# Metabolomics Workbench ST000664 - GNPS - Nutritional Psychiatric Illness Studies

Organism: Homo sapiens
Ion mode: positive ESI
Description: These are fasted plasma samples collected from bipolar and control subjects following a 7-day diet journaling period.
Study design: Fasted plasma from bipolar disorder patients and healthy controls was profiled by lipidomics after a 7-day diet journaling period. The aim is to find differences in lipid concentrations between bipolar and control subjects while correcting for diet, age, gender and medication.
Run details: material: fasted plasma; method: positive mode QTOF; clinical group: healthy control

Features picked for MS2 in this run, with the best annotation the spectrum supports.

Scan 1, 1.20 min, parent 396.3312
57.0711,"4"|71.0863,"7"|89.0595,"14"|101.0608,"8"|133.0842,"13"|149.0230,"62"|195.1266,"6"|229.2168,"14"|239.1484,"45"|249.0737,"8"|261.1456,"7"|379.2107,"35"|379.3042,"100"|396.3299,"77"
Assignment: C20H46NO6+; most likely C20H42O6 as [M+NH4]+. No structure assigned. Likely class: Organooxygen compounds.
Structure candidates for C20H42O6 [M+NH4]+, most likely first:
2-[2-[2-[2-(2-decoxyethoxy)ethoxy]ethoxy]ethoxy]ethanol, CCCCCCCCCCOCCOCCOCCOCCOCCO: 0.38
CCCCCCC(C)CCOCCOCCOCCOCCOCCO: 0.10
other: 0.52

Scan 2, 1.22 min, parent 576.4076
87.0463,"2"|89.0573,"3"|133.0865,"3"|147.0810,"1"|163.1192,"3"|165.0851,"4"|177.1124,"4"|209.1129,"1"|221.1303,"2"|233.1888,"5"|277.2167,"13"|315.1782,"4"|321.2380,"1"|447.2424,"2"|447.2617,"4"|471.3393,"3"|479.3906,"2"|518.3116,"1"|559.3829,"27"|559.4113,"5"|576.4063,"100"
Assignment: Assigned ions: 559.3829 C30H55O9+, 315.1782 C16H27O6+, 277.2167 C18H29O2+, 233.1888 C16H25O+. C30H58NO9+; most likely C30H54O9 as [M+NH4]+. No structure assigned.
Structure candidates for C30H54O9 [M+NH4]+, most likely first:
Anapoe-X-114, CC(C)(C)CC(C)(C)c1ccc(OCCOCCOCCOCCOCCOCCOCCOCCO)cc1: 0.45
CCCCCCCCc1ccc(OCCOCCOCCOCCOCCOCCOCCOCCO)cc1: 0.29
other: 0.26

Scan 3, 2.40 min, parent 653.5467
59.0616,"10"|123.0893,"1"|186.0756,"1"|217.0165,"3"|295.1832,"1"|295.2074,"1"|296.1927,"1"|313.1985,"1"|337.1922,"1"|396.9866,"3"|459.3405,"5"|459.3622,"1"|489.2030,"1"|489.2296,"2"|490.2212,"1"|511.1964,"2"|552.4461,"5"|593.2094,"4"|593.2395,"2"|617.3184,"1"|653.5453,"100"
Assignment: Composition C38H73N2O6+; not identified further. Another ion of the same compound would help confirm this.

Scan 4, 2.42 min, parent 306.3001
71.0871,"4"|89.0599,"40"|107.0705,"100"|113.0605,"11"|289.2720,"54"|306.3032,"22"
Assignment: Peaks explained: 289.2720 C17H37O3+, 107.0705 C4H11O3+. C17H40NO3+; most likely C17H36O3 as [M+NH4]+. No structure assigned. Likely class: Organooxygen compounds.
Structure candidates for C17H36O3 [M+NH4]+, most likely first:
2-(2-tridecoxyethoxy)ethanol, CCCCCCCCCCCCCOCCOCCO: 0.44
2-[2-(11-methyldodecoxy)ethoxy]ethanol, CC(C)CCCCCCCCCCOCCOCCO: 0.03
other: 0.53

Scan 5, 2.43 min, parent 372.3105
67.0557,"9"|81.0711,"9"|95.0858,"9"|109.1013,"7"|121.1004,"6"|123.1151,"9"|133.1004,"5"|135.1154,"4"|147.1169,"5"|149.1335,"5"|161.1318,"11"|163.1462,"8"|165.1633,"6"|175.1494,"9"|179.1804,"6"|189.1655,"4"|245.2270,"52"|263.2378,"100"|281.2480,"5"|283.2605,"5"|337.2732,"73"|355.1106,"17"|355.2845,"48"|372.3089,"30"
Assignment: Assigned ions: 355.2845 C21H39O4+, 337.2732 C21H37O3+, 263.2378 C18H31O+, 245.2270 C18H29+, 161.1318 C12H17+, 81.0711 C6H9+. Composition C21H42NO4+; not identified further. Likely class: Fatty Acyls.

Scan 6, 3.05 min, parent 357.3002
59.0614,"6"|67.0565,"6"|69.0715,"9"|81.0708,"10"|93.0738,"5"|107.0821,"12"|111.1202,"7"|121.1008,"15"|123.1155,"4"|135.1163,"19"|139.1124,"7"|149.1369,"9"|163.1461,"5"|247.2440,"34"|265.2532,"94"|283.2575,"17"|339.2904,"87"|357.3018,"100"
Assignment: Composition C21H41O4+; not identified further. Likely class: Glycerolipids.

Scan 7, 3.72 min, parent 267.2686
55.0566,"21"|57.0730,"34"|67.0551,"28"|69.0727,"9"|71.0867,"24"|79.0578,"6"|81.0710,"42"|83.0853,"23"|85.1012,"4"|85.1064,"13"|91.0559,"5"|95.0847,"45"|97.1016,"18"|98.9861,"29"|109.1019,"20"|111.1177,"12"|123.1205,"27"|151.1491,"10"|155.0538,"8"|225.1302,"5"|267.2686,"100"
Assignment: Main product ions: 95.0847 C7H11+, 81.0710 C6H9+, 71.0867 C5H11+, 67.0551 C5H7+. Composition C18H35O+; not identified further. Likely class: Fatty Acyls. May be an in-source fragment.

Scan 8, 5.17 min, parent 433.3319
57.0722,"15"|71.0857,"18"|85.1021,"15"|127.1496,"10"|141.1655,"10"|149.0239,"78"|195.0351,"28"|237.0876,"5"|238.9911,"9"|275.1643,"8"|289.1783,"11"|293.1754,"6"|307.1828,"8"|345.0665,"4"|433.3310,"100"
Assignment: Main product ions: 293.1754 C17H25O4+, 289.1783 C18H25O3+, 275.1643 C17H23O3+, 149.0239 C8H5O3+, 85.1021 C6H13+, 71.0857 C5H11+. C27H45O4+; most likely C27H44O4 as [M+H]+. No structure assigned. Likely class: Benzene and substituted derivatives.
Structure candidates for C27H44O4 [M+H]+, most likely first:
2-O-decyl 1-O-nonyl benzene-1,2-dicarboxylate, CCCCCCCCCCOC(=O)c1ccccc1C(=O)OCCCCCCCCC: 0.07
C=CC(C)(C)OC(=O)C(C)C1CCC2C3C(O)CC4CC(O)CCC4(C)C3CCC12C: 0.05
other: 0.88
